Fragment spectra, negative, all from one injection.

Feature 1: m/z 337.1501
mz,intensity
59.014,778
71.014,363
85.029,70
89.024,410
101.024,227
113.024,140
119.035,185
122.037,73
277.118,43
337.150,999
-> C14H25O9-; most likely C14H26O9 as [M-H]-. No structure assigned. Confidence 0.97. Collision energy 27.5.
Annotated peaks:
337.150 C14H25O9- (precursor)
119.035 C4H7O4-
113.024 C5H5O3-
101.024 C4H5O3-
89.024 C3H5O3-
85.029 C4H5O2-
71.014 C3H3O2-
59.014 C2H3O2-

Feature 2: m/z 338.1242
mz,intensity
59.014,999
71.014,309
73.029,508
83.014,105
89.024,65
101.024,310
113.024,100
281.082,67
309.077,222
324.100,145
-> C16H20NO7-; most likely C16H21NO7 as [M-H]-. No structure assigned. Confidence 0.96. Collision energy 27.5.
Annotated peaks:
113.024 C5H5O3-
101.024 C4H5O3-
89.024 C3H5O3-
83.014 C4H3O2-
73.029 C3H5O2-
71.014 C3H3O2-
59.014 C2H3O2-

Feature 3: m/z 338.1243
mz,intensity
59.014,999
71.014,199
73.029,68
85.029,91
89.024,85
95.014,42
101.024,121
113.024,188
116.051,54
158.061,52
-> C16H20NO7-; most likely C16H21NO7 as [M-H]-. No structure assigned. Confidence 0.98. Collision energy 27.5.
Annotated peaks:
158.061 C10H8NO-
116.051 C8H6N-
113.024 C5H5O3-
101.024 C4H5O3-
95.014 C5H3O2-
89.024 C3H5O3-
85.029 C4H5O2-
73.029 C3H5O2-
71.014 C3H3O2-
59.014 C2H3O2-

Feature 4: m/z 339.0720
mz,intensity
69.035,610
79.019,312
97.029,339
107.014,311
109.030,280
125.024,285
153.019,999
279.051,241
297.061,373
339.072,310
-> Composition C15H15O9-; not identified further. Confidence 0.99. Collision energy 27.5.
Annotated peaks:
339.072 C15H15O9- (precursor)
297.061 C13H13O8- (loss of C2H2O)
279.051 C13H11O7- (loss of C2H4O2)
153.019 C7H5O4-
125.024 C6H5O3-
109.030 C6H5O2-
97.029 C5H5O2-
79.019 C5H3O-
69.035 C4H5O-

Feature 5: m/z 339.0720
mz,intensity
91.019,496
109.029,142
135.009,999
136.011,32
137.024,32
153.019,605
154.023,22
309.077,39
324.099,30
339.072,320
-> C15H15O9-; most likely C15H16O9 as [M-H]-. No structure assigned. Confidence 0.98. Collision energy 27.5.
Annotated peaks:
339.072 C15H15O9- (precursor)
153.019 C7H5O4-
109.029 C6H5O2-

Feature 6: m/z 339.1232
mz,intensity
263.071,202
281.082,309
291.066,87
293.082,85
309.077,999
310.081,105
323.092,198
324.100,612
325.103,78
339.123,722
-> C20H19O5-; most likely C20H20O5 as [M-H]-. No structure assigned. Confidence 0.99. Collision energy 27.5.
Annotated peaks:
339.123 C20H19O5- (precursor)
324.100 C19H16O5-•
323.092 C19H15O5- (loss of CH4)
309.077 C18H13O5- (loss of C2H6)
293.082 C18H13O4- (loss of C2H6O)
291.066 C18H11O4- (loss of C2H8O)
281.082 C17H13O4- (loss of C3H6O)
263.071 C17H11O3- (loss of C3H8O2)

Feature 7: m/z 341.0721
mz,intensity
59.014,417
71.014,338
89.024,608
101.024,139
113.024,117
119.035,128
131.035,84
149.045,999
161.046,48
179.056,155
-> The ion is best explained as C11H17O12-. Collision energy 27.5.
Annotated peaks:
179.056 C6H11O6-
161.046 C6H9O5-
149.045 C5H9O5-
131.035 C5H7O4-
119.035 C4H7O4-
113.024 C5H5O3-
101.024 C4H5O3-
89.024 C3H5O3-
71.014 C3H3O2-
59.014 C2H3O2-

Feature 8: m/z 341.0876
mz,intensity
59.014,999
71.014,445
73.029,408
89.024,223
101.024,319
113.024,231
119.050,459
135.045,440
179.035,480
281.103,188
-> Composition C15H17O9-; not identified further. Confidence 0.99. Collision energy 27.5.
Annotated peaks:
179.035 C9H7O4-
135.045 C8H7O2-
119.050 C8H7O-
113.024 C5H5O3-
101.024 C4H5O3-
89.024 C3H5O3-
73.029 C3H5O2-
71.014 C3H3O2-
59.014 C2H3O2-

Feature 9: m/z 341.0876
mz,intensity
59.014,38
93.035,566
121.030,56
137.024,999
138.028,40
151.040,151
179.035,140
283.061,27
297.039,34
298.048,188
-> C15H17O9-; most likely C15H18O9 as [M-H]-. No structure assigned. Confidence 0.96. Collision energy 27.5.
Annotated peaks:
179.035 C9H7O4-
151.040 C8H7O3-
137.024 C7H5O3-
121.030 C7H5O2-
93.035 C6H5O-

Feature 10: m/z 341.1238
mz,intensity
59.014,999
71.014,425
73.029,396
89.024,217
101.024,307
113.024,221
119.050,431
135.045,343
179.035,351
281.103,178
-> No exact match. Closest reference: Salidroside, OCC1OC(OCCc2ccc(O)cc2)C(O)C(O)C1O ([M-H]- 299.1136), shifted by +42.0106 (+C2H2O). Formula C16H22O8, [M-H]-. The scaffold is a hypothesis. Collision energy 27.5.
Annotated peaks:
179.035 C9H7O4-
135.045 C8H7O2-
119.050 C8H7O-
113.024 C5H5O3-
101.024 C4H5O3-
89.024 C3H5O3-
73.029 C3H5O2-
71.014 C3H3O2-
59.014 C2H3O2-

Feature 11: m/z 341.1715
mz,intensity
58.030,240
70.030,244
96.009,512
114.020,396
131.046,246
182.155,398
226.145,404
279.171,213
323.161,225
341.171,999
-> C16H25N2O6-; most likely C16H26N2O6 as [M-H]-. No structure assigned. Confidence 1.00. Collision energy 27.5.
Annotated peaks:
341.171 C16H25N2O6- (precursor)
323.161 C16H23N2O5- (loss of H2O)
279.171 C15H23N2O3- (loss of CH2O3)
226.145 C12H20NO3-
182.155 C11H20NO-
131.046 C4H7N2O3-
114.020 C4H4NO3-
96.009 C4H2NO2-
70.030 C3H4NO-
58.030 C2H4NO-

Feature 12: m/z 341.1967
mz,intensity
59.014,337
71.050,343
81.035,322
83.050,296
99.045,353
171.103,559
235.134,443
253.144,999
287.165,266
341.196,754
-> C18H29O6-; most likely C18H30O6 as [M-H]-. No structure assigned. Confidence 0.99. Collision energy 27.5.
Annotated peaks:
341.196 C18H29O6- (precursor)
287.165 C18H23O3- (loss of 3 H2O)
253.144 C14H21O4- (loss of C4H8O2)
235.134 C14H19O3-
171.103 C9H15O3-
99.045 C5H7O2-
83.050 C5H7O-
81.035 C5H5O-
71.050 C4H7O-
59.014 C2H3O2-

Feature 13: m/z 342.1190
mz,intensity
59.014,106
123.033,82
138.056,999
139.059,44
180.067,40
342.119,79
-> C15H20NO8-; most likely C15H21NO8 as [M-H]-. No structure assigned. Confidence 0.99. Collision energy 27.5.
Annotated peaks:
342.119 C15H20NO8- (precursor)
180.067 C9H10NO3-
138.056 C7H8NO2-
59.014 C2H3O2-

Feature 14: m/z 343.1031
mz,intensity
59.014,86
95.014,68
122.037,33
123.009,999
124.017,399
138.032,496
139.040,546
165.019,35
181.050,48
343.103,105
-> C15H19O9-; most likely C15H20O9 as [M-H]-. No structure assigned. Class: Organooxygen compounds. Confidence 1.00. Collision energy 27.5.
Candidates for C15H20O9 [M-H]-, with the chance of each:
COc1cc(OC2OC(COC(C)=O)C(O)C(O)C2O)ccc1O (in silico): 8%
COc1cc(O)ccc1OC1OC(COC(C)=O)C(O)C(O)C1O (in silico): 5%
COc1cc(OC2OC(CO)C(O)C(O)C2OC(C)=O)ccc1O (in silico): 3%
other: 84%
Annotated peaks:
343.103 C15H19O9- (precursor)
181.050 C9H9O4-
139.040 C7H7O3-
138.032 C7H6O3-•
124.017 C6H4O3-•
95.014 C5H3O2-
59.014 C2H3O2-

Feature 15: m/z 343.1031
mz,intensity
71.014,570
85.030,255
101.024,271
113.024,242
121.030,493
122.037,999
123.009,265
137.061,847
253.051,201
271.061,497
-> C15H19O9-; most likely C15H20O9 as [M-H]-. No structure assigned. Confidence 0.99. Collision energy 27.5.
Candidates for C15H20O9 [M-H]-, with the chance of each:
COc1cc(CC(=O)O)ccc1OC1OC(CO)C(O)C(O)C1O (in silico): 19%
other: 81%
Annotated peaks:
271.061 C15H11O5- (loss of H8O4)
253.051 C15H9O4- (loss of H10O5)
137.061 C8H9O2-
122.037 C7H6O2-•
121.030 C7H5O2-
113.024 C5H5O3-
101.024 C4H5O3-
85.030 C4H5O2-
71.014 C3H3O2-

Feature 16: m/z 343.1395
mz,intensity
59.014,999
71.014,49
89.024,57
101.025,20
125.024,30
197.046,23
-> C16H23O8-; most likely C16H24O8 as [M-H]-. No structure assigned. Confidence 0.91. Collision energy 27.5.
Annotated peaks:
89.024 C3H5O3-
71.014 C3H3O2-
59.014 C2H3O2-

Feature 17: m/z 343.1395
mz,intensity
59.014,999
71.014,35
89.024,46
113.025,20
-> C16H23O8-; most likely C16H24O8 as [M-H]-. No structure assigned. Confidence 0.91. Collision energy 27.5.
Annotated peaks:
89.024 C3H5O3-
59.014 C2H3O2-

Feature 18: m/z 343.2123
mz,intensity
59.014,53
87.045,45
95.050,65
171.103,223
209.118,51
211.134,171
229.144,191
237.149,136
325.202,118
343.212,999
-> Composition C18H31O6-; not identified further. Class: Fatty Acyls. Confidence 1.00. Collision energy 27.5.
Annotated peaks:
343.212 C18H31O6- (precursor)
325.202 C18H29O5- (loss of H2O)
237.149 C14H21O3-
229.144 C12H21O4-
211.134 C12H19O3-
209.118 C12H17O3-
171.103 C9H15O3-
95.050 C6H7O-
87.045 C4H7O2-
59.014 C2H3O2-

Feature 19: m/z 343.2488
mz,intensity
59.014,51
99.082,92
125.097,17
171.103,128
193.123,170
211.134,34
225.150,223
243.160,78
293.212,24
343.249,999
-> C19H35O5-; most likely C19H36O5 as [M-H]-. No structure assigned. Class: Fatty Acyls. Confidence 0.99. Collision energy 27.5.
Candidates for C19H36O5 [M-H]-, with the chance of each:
9,13-dihydroxy-12-methoxyoctadec-10-enoic acid, CCCCCC(O)C(C=CC(O)CCCCCCCC(=O)O)OC: 30%
9,13-dihydroxy-10-methoxyoctadec-11-enoic acid, CCCCCC(O)C=CC(OC)C(O)CCCCCCCC(=O)O: 5%
12,13-dihydroxy-11-methoxy-9-octadecenoic acid, CCCCCC(O)C(O)C(C=CCCCCCCCC(=O)O)OC: 4%
other: 61%
Annotated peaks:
343.249 C19H35O5- (precursor)
293.212 C18H29O3- (loss of CH6O2)
243.160 C13H23O4-
225.150 C13H21O3-
211.134 C12H19O3-
171.103 C9H15O3-
125.097 C8H13O-
99.082 C6H11O-
59.014 C2H3O2-

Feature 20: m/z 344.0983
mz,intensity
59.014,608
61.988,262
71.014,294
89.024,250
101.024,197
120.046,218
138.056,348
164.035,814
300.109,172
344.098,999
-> Composition C14H18NO9-; not identified further. Confidence 1.00. Collision energy 27.5.
Annotated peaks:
344.098 C14H18NO9- (precursor)
300.109 C13H18NO7- (loss of CO2)
164.035 C8H6NO3-
138.056 C7H8NO2-
120.046 C7H6NO-
101.024 C4H5O3-
89.024 C3H5O3-
71.014 C3H3O2-
59.014 C2H3O2-

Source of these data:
Organism listed for the study: Erythrina variegata
MS platform: Q Exactive
Title: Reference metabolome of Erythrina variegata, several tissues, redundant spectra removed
